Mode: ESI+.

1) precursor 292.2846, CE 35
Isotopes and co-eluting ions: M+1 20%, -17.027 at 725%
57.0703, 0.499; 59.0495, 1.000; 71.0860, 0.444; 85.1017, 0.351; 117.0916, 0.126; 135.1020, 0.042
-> Assigned ions: 59.0495 C3H7O+, 57.0703 C4H9+. Likely formula C16H34O3 ([M+NH4]+, ion C16H38NO3+). RT 207 s.

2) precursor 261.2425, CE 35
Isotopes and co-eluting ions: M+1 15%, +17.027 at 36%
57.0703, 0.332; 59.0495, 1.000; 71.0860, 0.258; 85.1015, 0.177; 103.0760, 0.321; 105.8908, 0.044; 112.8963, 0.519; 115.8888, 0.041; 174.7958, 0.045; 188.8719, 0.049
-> Fragment formulas: 103.0760 C5H11O2+, 71.0860 C5H11+, 59.0495 C3H7O+, 57.0703 C4H9+. Likely formula C15H32O3 ([M+H]+, ion C15H33O3+). RT 208 s.
Ranked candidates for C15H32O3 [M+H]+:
- 1-[2-(2-methoxyethoxy)ethoxy]decane, CCCCCCCCCCOCCOCCOC, p=0.45
- none of these, p=0.55

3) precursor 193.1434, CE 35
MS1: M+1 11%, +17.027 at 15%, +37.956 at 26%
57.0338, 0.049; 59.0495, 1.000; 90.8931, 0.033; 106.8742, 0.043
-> The ion is C9H21O4+. RT 208 s.
Ranked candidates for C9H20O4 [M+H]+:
- 2-[2-(2-hydroxypropoxy)propoxy]propan-1-ol, CC(O)COC(C)COC(C)CO, p=0.30
- 3-[3-(3-hydroxypropoxy)propoxy]propan-1-ol, OCCCOCCCOCCCO, p=0.10
- CC(CO)OCCCOCCCO (in silico), p=0.03
- none of these, p=0.57

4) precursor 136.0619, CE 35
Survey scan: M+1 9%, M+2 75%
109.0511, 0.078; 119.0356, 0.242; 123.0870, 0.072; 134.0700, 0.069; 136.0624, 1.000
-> Fragments: 119.0356 C5H3N4+, 109.0511 C4H5N4+. The ion is C5H6N5+. RT 209 s.

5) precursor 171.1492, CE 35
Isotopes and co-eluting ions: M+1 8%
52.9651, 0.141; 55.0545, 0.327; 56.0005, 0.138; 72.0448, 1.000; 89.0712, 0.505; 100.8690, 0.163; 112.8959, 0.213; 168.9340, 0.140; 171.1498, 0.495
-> Main product ions: 89.0712 C3H9N2O+, 72.0448 C3H6NO+. Likely formula C9H18N2O ([M+H]+, ion C9H19N2O+). RT 211 s.
Ranked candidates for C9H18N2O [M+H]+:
- 3-Cyclohexyl-1,1-dimethylurea, CN(C)C(=O)NC1CCCCC1, p=0.19
- none of these, p=0.81

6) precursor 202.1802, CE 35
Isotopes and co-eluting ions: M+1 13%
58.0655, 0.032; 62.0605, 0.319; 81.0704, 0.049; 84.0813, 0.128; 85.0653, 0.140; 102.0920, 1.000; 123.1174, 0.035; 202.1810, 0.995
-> Fragment formulas: 102.0920 C5H12NO+, 62.0605 C2H8NO+. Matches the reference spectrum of 4-Hydroxy-1-(2-hydroxyethyl)-2,2,6,6-tetramethylpiperidine. Formula C11H23NO2, ion [M+H]+, structure CC1(C)CC(O)CC(C)(C)N1CCO. A positional isomer or stereoisomer could give the same spectrum. RT 211 s.

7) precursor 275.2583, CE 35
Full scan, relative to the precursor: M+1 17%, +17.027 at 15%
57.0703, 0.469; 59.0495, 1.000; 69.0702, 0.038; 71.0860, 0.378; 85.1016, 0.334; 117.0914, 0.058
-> Assigned ions: 117.0914 C6H13O2+, 85.1016 C6H13+, 71.0860 C5H11+, 59.0495 C3H7O+, 57.0703 C4H9+. Likely formula C16H34O3 ([M+H]+, ion C16H35O3+). RT 212 s.
Ranked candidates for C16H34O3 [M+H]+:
- 1-(1-decoxypropan-2-yloxy)propan-2-ol, CCCCCCCCCCOCC(C)OCC(C)O, p=0.11
- CC(C)CCCC(C)CCOCC(C)OCC(C)O (in silico), p=0.08
- none of these, p=0.81

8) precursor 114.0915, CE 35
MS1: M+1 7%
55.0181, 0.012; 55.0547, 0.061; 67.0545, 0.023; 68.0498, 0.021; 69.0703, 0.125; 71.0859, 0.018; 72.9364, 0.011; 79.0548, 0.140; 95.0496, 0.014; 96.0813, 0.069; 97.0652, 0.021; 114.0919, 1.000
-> Main product ions: 96.0813 C6H10N+, 79.0548 C6H7+, 69.0703 C5H9+. The ion is C6H12NO+. RT 212 s.

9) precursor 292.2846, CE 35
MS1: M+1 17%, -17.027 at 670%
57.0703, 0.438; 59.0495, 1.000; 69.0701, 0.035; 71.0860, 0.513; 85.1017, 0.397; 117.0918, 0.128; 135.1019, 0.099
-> Assigned ions: 71.0860 C5H11+, 59.0495 C3H7O+, 57.0703 C4H9+. Likely formula C16H34O3 ([M+NH4]+, ion C16H38NO3+). RT 213 s.

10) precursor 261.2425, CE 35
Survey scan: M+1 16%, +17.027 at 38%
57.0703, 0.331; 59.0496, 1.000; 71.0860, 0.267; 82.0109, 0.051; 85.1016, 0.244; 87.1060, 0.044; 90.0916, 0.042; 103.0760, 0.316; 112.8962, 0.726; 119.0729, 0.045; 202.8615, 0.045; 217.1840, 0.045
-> Fragment formulas: 59.0496 C3H7O+, 57.0703 C4H9+. Likely formula C15H32O3 ([M+H]+, ion C15H33O3+). RT 213 s.
Ranked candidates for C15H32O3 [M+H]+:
- 1-[2-(2-methoxyethoxy)ethoxy]decane, CCCCCCCCCCOCCOCCOC, p=0.45
- none of these, p=0.55

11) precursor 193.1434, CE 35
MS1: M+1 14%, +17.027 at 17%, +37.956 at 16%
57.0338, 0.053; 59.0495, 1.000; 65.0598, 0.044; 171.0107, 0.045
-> Peaks explained: 59.0495 C3H7O+, 57.0338 C3H5O+. The ion is C9H21O4+. RT 213 s.
Ranked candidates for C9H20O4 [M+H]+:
- 2-[2-(2-hydroxypropoxy)propoxy]propan-1-ol, CC(O)COC(C)COC(C)CO, p=0.30
- CC(CO)OCCCOCCCO (in silico), p=0.03
- none of these, p=0.67

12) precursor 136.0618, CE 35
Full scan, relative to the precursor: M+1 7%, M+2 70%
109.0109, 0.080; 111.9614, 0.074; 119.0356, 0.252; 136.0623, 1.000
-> The ion is C5H6N5+. RT 214 s.

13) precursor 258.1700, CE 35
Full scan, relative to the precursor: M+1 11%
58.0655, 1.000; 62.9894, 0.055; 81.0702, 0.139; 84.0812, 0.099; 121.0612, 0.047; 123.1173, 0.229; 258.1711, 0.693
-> Likely formula C13H23NO4 ([M+H]+, ion C13H24NO4+). RT 215 s.
Ranked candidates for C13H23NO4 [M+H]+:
- 4-oxo-4-(2,2,6,6-tetramethylpiperidin-4-yl)oxybutanoic acid, CC1(C)CC(OC(=O)CCC(=O)O)CC(C)(C)N1, p=0.23
- COC(=O)CC(=O)OC1CC(C)(C)NC(C)(C)C1, p=0.07
- none of these, p=0.70

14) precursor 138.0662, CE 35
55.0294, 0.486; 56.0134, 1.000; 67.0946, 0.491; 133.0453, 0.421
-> The ion is C6H8N3O+. RT 216 s.
Ranked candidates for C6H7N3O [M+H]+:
- 2-ethyl-4H-imidazo[4,5-d][1,3]oxazole, CCc1nc2[nH]cnc2o1, p=0.28
- 1-ethyl-4-hydroxypyrazole-3-carbonitrile, CCn1cc(O)c(C#N)n1, p=0.05
- 4,6-dimethyl-1,3,5-triazine-2-carbaldehyde, Cc1nc(C)nc(C=O)n1, p=0.04
- none of these, p=0.63

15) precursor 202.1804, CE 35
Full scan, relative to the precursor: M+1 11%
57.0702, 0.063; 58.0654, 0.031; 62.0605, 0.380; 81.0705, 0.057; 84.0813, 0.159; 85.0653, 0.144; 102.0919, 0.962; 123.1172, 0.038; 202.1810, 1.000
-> Diagnostic: 84.0813 tetrahydropyridinium (piperidine type). C11H23NO2, seen as [M+H]+. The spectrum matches 4-Hydroxy-1-(2-hydroxyethyl)-2,2,6,6-tetramethylpiperidine, CC1(C)CC(O)CC(C)(C)N1CCO (MSI level 2). RT 217 s.

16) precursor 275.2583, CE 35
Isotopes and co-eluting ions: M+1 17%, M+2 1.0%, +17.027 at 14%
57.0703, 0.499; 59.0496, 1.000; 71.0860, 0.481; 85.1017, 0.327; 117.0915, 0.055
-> Fragment formulas: 59.0496 C3H7O+, 57.0703 C4H9+. Likely formula C16H34O3 ([M+H]+, ion C16H35O3+). RT 217 s.
Ranked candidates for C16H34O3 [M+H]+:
- 1-(1-decoxypropan-2-yloxy)propan-2-ol, CCCCCCCCCCOCC(C)OCC(C)O, p=0.11
- CC(C)CCCC(C)CCOCC(C)OCC(C)O (in silico), p=0.08
- none of these, p=0.81

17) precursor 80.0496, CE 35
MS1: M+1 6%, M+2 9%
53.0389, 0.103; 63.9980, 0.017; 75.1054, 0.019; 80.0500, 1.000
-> The ion is C5H6N+. May be an in-source fragment. RT 218 s.

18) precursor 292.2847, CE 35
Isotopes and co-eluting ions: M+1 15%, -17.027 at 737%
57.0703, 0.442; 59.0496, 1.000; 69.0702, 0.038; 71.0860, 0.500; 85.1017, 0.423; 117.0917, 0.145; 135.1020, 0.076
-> Assigned ions: 85.1017 C6H13+, 71.0860 C5H11+, 59.0496 C3H7O+, 57.0703 C4H9+. Likely formula C16H34O3 ([M+NH4]+, ion C16H38NO3+). RT 218 s.

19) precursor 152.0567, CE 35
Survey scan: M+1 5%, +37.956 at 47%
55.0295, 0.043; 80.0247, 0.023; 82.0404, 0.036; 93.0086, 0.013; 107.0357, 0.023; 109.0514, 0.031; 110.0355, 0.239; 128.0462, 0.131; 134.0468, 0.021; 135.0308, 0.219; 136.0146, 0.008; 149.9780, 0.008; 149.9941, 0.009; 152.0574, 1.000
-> C5H5N5O, seen as [M+H]+. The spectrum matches guanine, Nc1nc2nc[nH]c2c(=O)[nH]1 (MSI level 2). Regioisomers cannot be ruled out by MS2. RT 218 s.

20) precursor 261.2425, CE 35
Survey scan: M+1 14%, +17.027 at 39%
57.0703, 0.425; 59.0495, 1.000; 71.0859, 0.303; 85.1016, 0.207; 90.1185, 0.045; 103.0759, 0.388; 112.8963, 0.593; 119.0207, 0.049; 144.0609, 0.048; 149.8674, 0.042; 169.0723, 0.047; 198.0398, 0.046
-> Fragment formulas: 103.0759 C5H11O2+, 59.0495 C3H7O+, 57.0703 C4H9+. Likely formula C15H32O3 ([M+H]+, ion C15H33O3+). Likely class: Organooxygen compounds. RT 219 s.
Ranked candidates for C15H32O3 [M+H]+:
- 1-[2-(2-methoxyethoxy)ethoxy]decane, CCCCCCCCCCOCCOCCOC, p=0.45
- none of these, p=0.55

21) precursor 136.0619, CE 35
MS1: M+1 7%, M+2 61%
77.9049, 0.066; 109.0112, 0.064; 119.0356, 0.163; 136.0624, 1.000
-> The ion is C5H6N5+. RT 219 s.

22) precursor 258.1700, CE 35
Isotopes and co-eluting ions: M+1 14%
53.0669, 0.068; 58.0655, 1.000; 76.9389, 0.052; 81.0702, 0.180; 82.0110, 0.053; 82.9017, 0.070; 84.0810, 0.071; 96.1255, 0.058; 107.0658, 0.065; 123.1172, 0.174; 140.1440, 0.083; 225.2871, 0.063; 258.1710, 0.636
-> Peaks explained: 123.1172 C9H15+, 81.0702 C6H9+, 58.0655 C3H8N+. Likely formula C13H23NO4 ([M+H]+, ion C13H24NO4+). RT 221 s.
Ranked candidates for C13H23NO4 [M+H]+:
- 4-oxo-4-(2,2,6,6-tetramethylpiperidin-4-yl)oxybutanoic acid, CC1(C)CC(OC(=O)CCC(=O)O)CC(C)(C)N1, p=0.23
- COC(=O)CC(=O)OC1CC(C)(C)NC(C)(C)C1, p=0.07
- none of these, p=0.70

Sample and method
Source: Vibrio cholerae
Instrument: Thermo Fusion Orbitrap
Study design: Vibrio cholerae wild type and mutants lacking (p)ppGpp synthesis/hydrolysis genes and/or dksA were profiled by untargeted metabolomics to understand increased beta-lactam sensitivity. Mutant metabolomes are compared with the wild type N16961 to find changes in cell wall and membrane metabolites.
Material: bacterial cells
Strain: N16961 background
Method: hilic pos
Sample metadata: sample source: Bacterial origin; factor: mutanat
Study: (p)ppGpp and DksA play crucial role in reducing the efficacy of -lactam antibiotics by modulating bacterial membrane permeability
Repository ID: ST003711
